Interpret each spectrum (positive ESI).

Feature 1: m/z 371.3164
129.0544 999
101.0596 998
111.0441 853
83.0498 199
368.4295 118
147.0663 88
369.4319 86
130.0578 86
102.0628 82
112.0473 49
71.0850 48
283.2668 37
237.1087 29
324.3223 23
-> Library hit: Di(2-ethylhexyl) adipate; C22H42O4; [M+H]+; CCCCC(CC)COC(=O)CCCCC(=O)OCC(CC)CCCC. Class: Lipids and lipid-like molecules / Fatty Acyls. RT 588 s.
Annotated peaks: m/z 71.0850 C5H11+; m/z 83.0498 C5H7O+; m/z 101.0596 C5H9O2+; m/z 111.0441 C6H7O2+; m/z 129.0544 C6H9O3+; m/z 147.0663 C6H11O4+

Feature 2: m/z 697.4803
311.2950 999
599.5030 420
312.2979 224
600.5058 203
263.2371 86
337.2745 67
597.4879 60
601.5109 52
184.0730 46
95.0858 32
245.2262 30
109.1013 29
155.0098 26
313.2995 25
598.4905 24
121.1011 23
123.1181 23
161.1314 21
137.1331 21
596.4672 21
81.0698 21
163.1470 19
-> Ion C39H70O8P+, likely [M+H]+ of C39H69O8P; structure open. Likely class: Glycerophospholipids. RT 582 s.
Annotated peaks: m/z 263.2371 C18H31O+; m/z 311.2950 C20H39O2+; m/z 337.2745 C21H37O3+; m/z 597.4879 C39H65O4+ (H5O4P lost); m/z 599.5030 C39H67O4+ (H3PO4 lost)

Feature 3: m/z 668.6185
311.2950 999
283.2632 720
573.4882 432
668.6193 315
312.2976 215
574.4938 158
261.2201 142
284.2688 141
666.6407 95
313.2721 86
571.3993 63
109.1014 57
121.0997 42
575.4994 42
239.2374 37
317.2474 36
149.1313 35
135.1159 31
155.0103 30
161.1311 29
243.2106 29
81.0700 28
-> Tentative composition C41H82NO5+. RT 561 s.
Annotated peaks: m/z 109.1014 C8H13+; m/z 283.2632 C18H35O2+; m/z 311.2950 C20H39O2+; m/z 668.6193 C41H82NO5+ (precursor)

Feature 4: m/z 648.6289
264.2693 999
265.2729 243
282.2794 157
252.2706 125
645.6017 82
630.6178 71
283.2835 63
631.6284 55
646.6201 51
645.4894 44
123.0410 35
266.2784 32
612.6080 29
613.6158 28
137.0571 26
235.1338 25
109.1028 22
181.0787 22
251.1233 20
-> Fragments are those of a ceramide. Mass fits Cer 18:1;O2/24:1, C42H81NO3, as [M+H]+. RT 728 s.
Annotated peaks: m/z 264.2693 C18H34N+; m/z 282.2794 C18H36NO+; m/z 630.6178 C42H80NO2+ (H2O lost)

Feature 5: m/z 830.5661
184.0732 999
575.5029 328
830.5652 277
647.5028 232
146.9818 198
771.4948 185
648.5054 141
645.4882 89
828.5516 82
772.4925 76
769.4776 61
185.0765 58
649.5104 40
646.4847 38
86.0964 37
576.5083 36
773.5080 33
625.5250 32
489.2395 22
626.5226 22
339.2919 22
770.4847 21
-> Composition C46H82NNaO8P+; not identified further. RT 601 s.
Annotated peaks: m/z 146.9818 C2H5NaO4P+; m/z 771.4948 C43H73NaO8P+ (C3H9N lost); m/z 772.4925 C42H72NNaO8P+ (C4H10 lost); m/z 830.5652 C46H82NNaO8P+ (precursor)

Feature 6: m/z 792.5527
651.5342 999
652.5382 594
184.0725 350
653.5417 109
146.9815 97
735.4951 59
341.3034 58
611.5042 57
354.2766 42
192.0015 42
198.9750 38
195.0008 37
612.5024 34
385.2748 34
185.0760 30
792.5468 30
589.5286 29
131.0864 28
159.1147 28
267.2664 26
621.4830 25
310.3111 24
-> Composition C45H79NO8P+; not identified further. Likely class: Glycerophospholipids. RT 602 s.
Annotated peaks: m/z 184.0725 C5H15NO4P+; m/z 354.2766 C17H41NO4P+; m/z 611.5042 C40H67O4+ (C5H12NO4P lost); m/z 651.5342 C43H71O4+ (C2H8NO4P lost); m/z 735.4951 C42H72O8P+ (C3H7N lost); m/z 792.5468 C45H79NO8P+ (precursor)

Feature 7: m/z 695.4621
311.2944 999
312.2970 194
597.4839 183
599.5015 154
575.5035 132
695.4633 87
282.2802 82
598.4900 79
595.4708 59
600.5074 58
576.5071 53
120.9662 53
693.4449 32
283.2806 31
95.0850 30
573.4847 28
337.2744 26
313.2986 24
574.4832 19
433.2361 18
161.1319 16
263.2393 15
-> Ion C37H69NaO8P+, likely [M+Na]+ of C37H69O8P; structure open. Likely class: Glycerophospholipids. RT 664 s.
Annotated peaks: m/z 311.2944 C20H39O2+; m/z 575.5035 C35H68NaO4+ (C2HO4P lost); m/z 597.4839 C37H66NaO4+ (H3PO4 lost); m/z 599.5015 C37H68NaO4+ (HO4P lost); m/z 695.4633 C37H69NaO8P+ (precursor)

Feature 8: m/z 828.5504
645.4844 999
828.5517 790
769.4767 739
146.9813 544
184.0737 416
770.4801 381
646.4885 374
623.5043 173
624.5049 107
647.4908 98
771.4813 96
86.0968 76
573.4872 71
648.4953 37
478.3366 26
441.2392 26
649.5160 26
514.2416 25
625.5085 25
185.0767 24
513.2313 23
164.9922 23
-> Composition C46H80NNaO8P+; not identified further. Likely class: Glycerophospholipids. RT 570 s.
Annotated peaks: m/z 86.0968 C5H12N+; m/z 146.9813 C2H5NaO4P+; m/z 623.5043 C41H67O4+; m/z 769.4767 C43H71NaO8P+ (C3H9N lost); m/z 828.5517 C46H80NNaO8P+ (precursor)

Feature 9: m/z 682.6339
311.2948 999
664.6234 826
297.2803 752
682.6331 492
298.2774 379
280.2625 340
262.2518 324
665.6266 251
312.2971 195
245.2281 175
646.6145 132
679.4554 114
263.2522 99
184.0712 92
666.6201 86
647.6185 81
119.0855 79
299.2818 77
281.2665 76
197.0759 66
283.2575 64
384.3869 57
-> Ion C42H84NO5+, likely [M+H]+ of C42H83NO5; structure open. RT 626 s.
Annotated peaks: m/z 119.0855 C9H11+; m/z 280.2625 C18H34NO+; m/z 311.2948 C20H39O2+; m/z 646.6145 C42H80NO3+ (2 H2O lost); m/z 664.6234 C42H82NO4+ (H2O lost); m/z 682.6331 C42H84NO5+ (precursor)

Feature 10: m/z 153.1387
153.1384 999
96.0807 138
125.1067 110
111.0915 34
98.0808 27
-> Composition C9H17N2+; not identified further. Likely class: Azepanes. RT 688 s.
Annotated peaks: m/z 96.0807 C6H10N+ (C3H7N lost); m/z 111.0915 C6H11N2+ (C3H6 lost); m/z 125.1067 C7H13N2+ (C2H4 lost); m/z 153.1384 C9H17N2+ (precursor)

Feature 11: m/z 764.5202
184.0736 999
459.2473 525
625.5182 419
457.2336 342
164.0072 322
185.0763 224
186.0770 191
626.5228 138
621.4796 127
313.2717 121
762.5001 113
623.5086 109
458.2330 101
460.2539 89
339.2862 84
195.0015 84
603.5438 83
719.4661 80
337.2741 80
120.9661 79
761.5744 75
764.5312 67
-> The ion is best explained as C43H75NO8P+. RT 476 s.
Annotated peaks: m/z 184.0736 C5H15NO4P+; m/z 337.2741 C21H37O3+; m/z 457.2336 C23H38O7P+; m/z 625.5182 C41H69O4+ (C2H6NO4P lost); m/z 719.4661 C41H68O8P+ (C2H7N lost); m/z 764.5312 C43H75NO8P+ (precursor)

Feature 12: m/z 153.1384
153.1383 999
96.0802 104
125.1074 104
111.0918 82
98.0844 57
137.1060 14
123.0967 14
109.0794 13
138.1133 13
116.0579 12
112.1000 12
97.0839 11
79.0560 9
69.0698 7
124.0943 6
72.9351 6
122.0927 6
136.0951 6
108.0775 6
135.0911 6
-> Composition C9H17N2+; not identified further. Likely class: Azepanes. RT 791 s.
Annotated peaks: m/z 69.0698 C5H9+ (C4H8N2 lost); m/z 96.0802 C6H10N+ (C3H7N lost); m/z 111.0918 C6H11N2+ (C3H6 lost); m/z 125.1074 C7H13N2+ (C2H4 lost); m/z 153.1383 C9H17N2+ (precursor)

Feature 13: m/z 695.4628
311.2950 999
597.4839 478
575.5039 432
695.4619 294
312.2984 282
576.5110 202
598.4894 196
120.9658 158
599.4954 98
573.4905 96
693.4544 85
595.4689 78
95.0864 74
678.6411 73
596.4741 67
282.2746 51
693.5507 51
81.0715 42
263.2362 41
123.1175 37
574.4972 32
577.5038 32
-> Ion C37H69NaO8P+, likely [M+Na]+ of C37H69O8P; structure open. Likely class: Glycerophospholipids. RT 696 s.
Annotated peaks: m/z 95.0864 C7H11+; m/z 263.2362 C18H31O+; m/z 311.2950 C20H39O2+; m/z 597.4839 C37H66NaO4+ (H3PO4 lost); m/z 695.4619 C37H69NaO8P+ (precursor)

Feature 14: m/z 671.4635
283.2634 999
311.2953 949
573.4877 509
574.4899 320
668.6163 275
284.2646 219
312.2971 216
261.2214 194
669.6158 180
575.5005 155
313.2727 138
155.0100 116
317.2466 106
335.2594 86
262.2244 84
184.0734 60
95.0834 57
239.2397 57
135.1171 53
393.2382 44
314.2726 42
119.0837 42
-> Lipid PA 34:3 (C37H67O8P, [M+H]+); chains and positions are not fixed. RT 538 s.
Annotated peaks: m/z 135.1171 C10H15+; m/z 155.0100 C3H8O5P+; m/z 261.2214 C18H29O+; m/z 283.2634 C18H35O2+; m/z 311.2953 C20H39O2+; m/z 313.2727 C19H37O3+; m/z 317.2466 C21H33O2+; m/z 335.2594 C21H35O3+; m/z 573.4877 C37H65O4+ (H3PO4 lost)

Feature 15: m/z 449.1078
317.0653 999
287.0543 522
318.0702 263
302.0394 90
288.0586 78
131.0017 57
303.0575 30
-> Composition C21H21O11+; not identified further. Likely class: Flavonoids. RT 191 s.
Annotated peaks: m/z 287.0543 C15H11O6+ (C6H10O5 lost); m/z 317.0653 C16H13O7+ (C5H8O4 lost)

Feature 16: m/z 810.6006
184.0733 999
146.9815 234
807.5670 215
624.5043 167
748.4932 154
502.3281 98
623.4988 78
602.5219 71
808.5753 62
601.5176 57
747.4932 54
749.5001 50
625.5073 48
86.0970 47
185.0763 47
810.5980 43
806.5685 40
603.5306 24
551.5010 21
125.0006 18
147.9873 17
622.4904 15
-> Lipid PC 38:4 (C46H84NO8P, [M+H]+); chains and positions are not fixed. RT 559 s.
Annotated peaks: m/z 86.0970 C5H12N+; m/z 184.0733 C5H15NO4P+; m/z 502.3281 C26H49NO6P+; m/z 601.5176 C39H69O4+; m/z 623.4988 C34H72O7P+ (C12H13NO lost); m/z 810.5980 C46H85NO8P+ (precursor)

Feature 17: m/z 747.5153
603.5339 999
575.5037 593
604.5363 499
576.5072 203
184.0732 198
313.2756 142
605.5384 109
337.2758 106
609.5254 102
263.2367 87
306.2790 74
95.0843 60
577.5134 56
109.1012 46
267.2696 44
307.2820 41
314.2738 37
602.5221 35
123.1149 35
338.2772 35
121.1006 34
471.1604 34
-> Ion C40H76O10P+, likely [M+H]+ of C40H75O10P; structure open. Likely class: Glycerophospholipids. RT 557 s.
Annotated peaks: m/z 109.1012 C8H13+; m/z 184.0732 C9H12O4+•; m/z 263.2367 C18H31O+; m/z 575.5037 C37H67O4+ (C3H9O6P lost); m/z 603.5339 C39H71O4+ (CH5O6P lost)

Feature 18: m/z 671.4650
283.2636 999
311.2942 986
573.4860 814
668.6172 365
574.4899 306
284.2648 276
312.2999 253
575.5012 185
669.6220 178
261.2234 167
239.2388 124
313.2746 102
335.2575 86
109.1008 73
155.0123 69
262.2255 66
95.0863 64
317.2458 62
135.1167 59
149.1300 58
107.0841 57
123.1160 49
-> Lipid PA 34:3 (C37H67O8P, [M+H]+); chains and positions are not fixed. RT 571 s.
Annotated peaks: m/z 95.0863 C7H11+; m/z 109.1008 C8H13+; m/z 123.1160 C9H15+; m/z 135.1167 C10H15+; m/z 283.2636 C18H35O2+; m/z 311.2942 C20H39O2+; m/z 313.2746 C19H37O3+; m/z 335.2575 C21H35O3+; m/z 573.4860 C37H65O4+ (H3PO4 lost); m/z 575.5012 C37H67O4+ (HO4P lost)

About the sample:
Mass spectrometer: maXis
Sample: blank injection
Study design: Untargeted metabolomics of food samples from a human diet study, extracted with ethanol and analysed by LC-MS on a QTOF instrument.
Method: C18 RP-UPLC, Bruker maXis Impact QTOF
Extract: ethanol
Material: food
Dataset: ONR - Human Diet - QTOF
Tags: food
